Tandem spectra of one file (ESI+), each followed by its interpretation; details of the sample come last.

add_spectrum(id=1, charge_state="1+", parent_mz=264.1594, peak_list=[(264.1591, 999, "precursor"), (246.1488, 78, "C15H20NO2+ loss of H2O"), (204.1385, 129, "C13H18NO+ loss of C2H4O2"), (108.9114, 20), (80.0426, 17), (76.9473, 23), (71.0729, 20), (70.0654, 47, "C4H8N+ loss of C11H14O3"), (59.9269, 17)])
Likely formula C15H21NO3 ([M+H]+, ion C15H22NO3+). Confidence 0.86. Observed at 1.3 min.

add_spectrum(id=2, charge_state="1+", parent_mz=130.1227, peak_list=[(130.1226, 448, "precursor"), (120.0236, 79), (97.0076, 303), (95.0855, 548, "C7H11+ loss of H2O + NH3"), (84.0809, 999, "C5H10N+ loss of C2H6O"), (84.0445, 145), (71.0495, 116, "C4H7O+ loss of C3H9N"), (70.0654, 122, "C4H8N+ loss of C3H8O"), (69.0702, 143, "C5H9+ loss of C2H7NO"), (67.0545, 122, "C5H7+ loss of C2H9NO")])
Ion formula C7H16NO+; adduct and structure open. Confidence 0.99. Observed at 1.1 min.

add_spectrum(id=3, charge_state="1+", parent_mz=123.0804, peak_list=[(123.0804, 999, "precursor"), (109.0232, 105), (100.0175, 192), (95.0855, 605, "C7H11+ loss of CO"), (95.0491, 246, "C6H7O+ loss of C2H4"), (93.0698, 103, "C7H9+ loss of CH2O"), (81.0700, 542, "C6H9+ loss of C2H2O"), (79.0545, 124, "C6H7+ loss of C2H4O"), (72.9374, 130), (67.0545, 525, "C5H7+ loss of C3H4O")])
Ion formula C8H11O+; adduct and structure open. Confidence 1.00. Observed at 1.1 min.

add_spectrum(id=4, charge_state="1+", parent_mz=227.1754, peak_list=[(227.1753, 360, "precursor"), (209.1647, 273, "C12H21N2O+ loss of H2O"), (181.0860, 10), (139.0866, 17), (117.1385, 21), (100.1121, 999, "C6H14N+ loss of C6H9NO2"), (86.0965, 43, "C5H12N+ loss of C7H11NO2"), (83.0857, 46, "C6H11+ loss of C6H12N2O2"), (55.0547, 40, "C4H7+ loss of C8H16N2O2")])
Ion formula C12H23N2O2+; adduct and structure open. Confidence 1.00. Observed at 1.2 min.

add_spectrum(id=5, charge_state="1+", parent_mz=176.0706, peak_list=[(176.0702, 999, "precursor"), (158.0598, 203, "C10H8NO+ loss of H2O"), (148.0753, 99, "C9H10NO+ loss of CO"), (133.0645, 84, "C9H9O+ loss of HNCO"), (131.0851, 39), (130.0734, 49), (130.0653, 215, "C9H8N+ loss of CH2O2"), (125.0024, 144), (120.0806, 39, "C8H10N+ loss of C2O2"), (105.0699, 173, "C8H9+ loss of C2HNO2")])
Likely formula C10H9NO2 ([M+H]+, ion C10H10NO2+). Confidence 0.92. Observed at 1.1 min.
Structure candidates for C10H9NO2 [M+H]+, most likely first: 7-hydroxy-4-methyl-1H-quinolin-2-one, Cc1cc(=O)[nH]c2cc(O)ccc12 0.09; Indole-3-acetic acid, O=C(O)Cc1c[nH]c2ccccc12 0.04; 7-hydroxy-8-methyl-1H-quinolin-4-one, Cc1c(O)ccc2c(=O)cc[nH]c12 0.03; not listed 0.84

add_spectrum(id=6, charge_state="1+", parent_mz=277.1660, peak_list=[(277.1661, 663, "precursor"), (260.1391, 150, "C14H18N3O2+ loss of NH3"), (218.1173, 80, "C13H16NO2+ loss of CH5N3"), (217.1344, 99, "C13H17N2O+ loss of CH4N2O"), (147.0440, 999, "C9H7O2+ loss of C5H14N4"), (131.1290, 87, "C5H15N4+ loss of C9H6O2"), (120.0806, 56), (115.0864, 45, "C5H11N2O+ loss of C9H10N2O"), (114.1026, 323, "C5H12N3+ loss of C9H9NO2"), (72.0811, 46, "C4H10N+")])
Formula C14H20N4O2, ion [M+H]+. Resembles Coumaroyl agmatine (C(CCCNC(=O)C=Cc1ccc(O)cc1)N=C(N)N) but not peak for peak; possibly an isomer. Compound class: Cinnamic acids and derivatives. Observed at 1.2 min.

add_spectrum(id=7, charge_state="1+", parent_mz=216.1232, peak_list=[(216.1230, 999, "precursor"), (198.1124, 594, "C10H16NO3+ loss of H2O"), (157.0262, 72), (156.0656, 73, "C7H10NO3+ loss of C3H8O"), (126.0914, 411, "C7H12NO+ loss of C3H6O3"), (110.0600, 37, "C6H8NO+ loss of C4H10O3"), (84.0809, 42, "C5H10N+ loss of C5H8O4"), (81.0339, 31, "C5H5O+ loss of C5H13NO3"), (71.0495, 75, "C4H7O+ loss of C6H11NO3"), (70.0654, 87, "C4H8N+ loss of C6H10O4")])
Ion formula C10H18NO4+; adduct and structure open. Confidence 1.00. Observed at 1.1 min.

add_spectrum(id=8, charge_state="1+", parent_mz=158.1177, peak_list=[(158.1174, 477, "precursor"), (140.1069, 757, "C8H14NO+ loss of H2O"), (125.0025, 863), (112.1119, 168, "C7H14N+ loss of CH2O2"), (106.9919, 358), (97.1013, 396, "C7H13+ loss of CH3NO2"), (97.0076, 360), (95.0856, 999, "C7H11+ loss of CH5NO2"), (56.0500, 300, "C3H6N+ loss of C5H10O2"), (55.0547, 168, "C4H7+ loss of C4H9NO2")])
Ion formula C8H16NO2+; adduct and structure open. Confidence 0.99. Observed at 1.2 min.

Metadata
Source given for the study: environmental samples
Mass spectrometer: Q Exactive
Study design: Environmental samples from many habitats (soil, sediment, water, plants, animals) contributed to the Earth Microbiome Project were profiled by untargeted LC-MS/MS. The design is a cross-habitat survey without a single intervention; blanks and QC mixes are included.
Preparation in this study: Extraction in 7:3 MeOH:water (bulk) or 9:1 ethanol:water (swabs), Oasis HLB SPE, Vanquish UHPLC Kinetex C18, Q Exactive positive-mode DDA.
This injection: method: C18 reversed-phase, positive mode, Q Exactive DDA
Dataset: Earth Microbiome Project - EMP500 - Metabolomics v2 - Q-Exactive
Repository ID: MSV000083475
